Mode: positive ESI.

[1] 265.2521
81.0700: 1 <C6H9+>
83.0816: 1
91.0515: 1
95.0864: 2 <C7H11+>
97.1003: 2 <C7H13+>
107.0852: 2 <C8H11+>
109.0985: 3
111.1157: 1 <C8H15+>
121.1000: 4 <C9H13+>
123.1207: 1
125.0939: 1
135.1181: 5 <C10H15+>
137.1341: 1
138.1344: 1
149.1331: 1 <C11H17+>
163.1491: 4 <C12H19+>
164.1539: 1
177.1635: 1 <C13H21+>
191.1788: 1 <C14H23+>
192.1789: 1
223.0748: 1
235.2056: 3 <C16H27O+>
238.2606: 1
247.2431: 20 <C18H31+>
248.0763: 1
248.2479: 6
249.1506: 1
265.2522: 100 <C18H33O+ (precursor)>
Result: Composition C18H33O+; not identified further. Possibly formed in the source. Confidence 1.00. RT 467 s.

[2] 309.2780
81.0709: 10 <C6H9+>
83.0868: 10 <C6H11+>
95.0869: 18
97.1012: 49 <C7H13+>
109.1016: 17 <C8H13+>
111.1163: 50 <C8H15+>
125.1343: 30
139.1482: 15 <C10H19+>
153.1657: 12
161.1302: 11
163.1410: 13
165.1262: 13 <C11H17O+>
167.1439: 11 <C11H19O+>
169.1272: 14
171.1386: 11 <C10H19O2+>
176.1506: 9
179.1435: 27 <C12H19O+>
181.1523: 11
185.1520: 12
189.1670: 23
193.1596: 22 <C13H21O+>
195.1696: 18
273.2573: 51 <C20H33+>
274.2601: 23
275.2650: 12
291.2693: 100 <C20H35O+>
292.2725: 36
309.2763: 35 <C20H37O2+ (precursor)>
Result: Composition C20H37O2+; not identified further. Likely class: Fatty Acyls. Confidence 1.00. RT 476 s.

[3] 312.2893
81.0693: 4 <C6H9+>
95.0869: 9
97.1000: 6 <C7H13+>
109.1017: 8 <C8H13+>
123.1162: 12 <C9H15+>
125.1329: 4 <C9H17+>
151.1477: 4 <C11H19+>
235.2411: 16 <C17H31+>
253.2498: 26
271.2625: 100 <C17H35O2+>
272.2650: 28
289.2701: 14
312.2872: 7 <C19H38NO2+ (precursor)>
Result: Composition C19H38NO2+; not identified further. Confidence 0.97. RT 472 s.

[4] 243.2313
89.0581: 3
98.1050: 2
103.0745: 3 <C5H11O2+>
158.1274: 3
181.1592: 3 <C12H21O+>
195.1753: 3 <C13H23O+>
215.1989: 33 <C13H27O2+>
216.1985: 6
229.1792: 2
233.2085: 4
234.2141: 3
243.2320: 100 <C15H31O2+ (precursor)>
Result: Ion C15H31O2+, likely [M+H]+ of C15H30O2; structure open. Likely class: Fatty Acyls. Confidence 0.94. RT 477 s.
Structure candidates for C15H30O2 [M+H]+, most likely first: Ethyl tridecanoate, CCCCCCCCCCCCC(=O)OCC (0.36); not listed (0.64)

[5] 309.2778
83.0842: 11 <C6H11+>
95.0845: 16 <C7H11+>
97.0998: 28 <C7H13+>
109.1031: 8
111.1162: 28 <C8H15+>
115.0801: 8
125.1340: 25
137.1353: 6
151.1100: 10
153.1308: 8
161.1344: 8
165.1263: 9 <C11H17O+>
169.1223: 12 <C10H17O2+>
179.1387: 11
183.1397: 7
185.1495: 13
193.1578: 10 <C13H21O+>
197.1514: 20
203.1794: 10
207.1754: 15 <C14H23O+>
211.1763: 11
225.1879: 9
239.2008: 8 <C15H27O2+>
253.2206: 8
273.2580: 31 <C20H33+>
291.2694: 100 <C20H35O+>
292.2701: 11
309.2794: 26 <C20H37O2+ (precursor)>
Result: Composition C20H37O2+; not identified further. Likely class: Fatty Acyls. Confidence 1.00. RT 477 s.

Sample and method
Sample origin: Homo sapiens
MS platform: maXis
Preparation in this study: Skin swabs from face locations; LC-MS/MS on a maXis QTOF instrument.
Treatment: Colgate facial cleanser
Material: facial skin swab
Time: day 14, 84 hours after use
Project: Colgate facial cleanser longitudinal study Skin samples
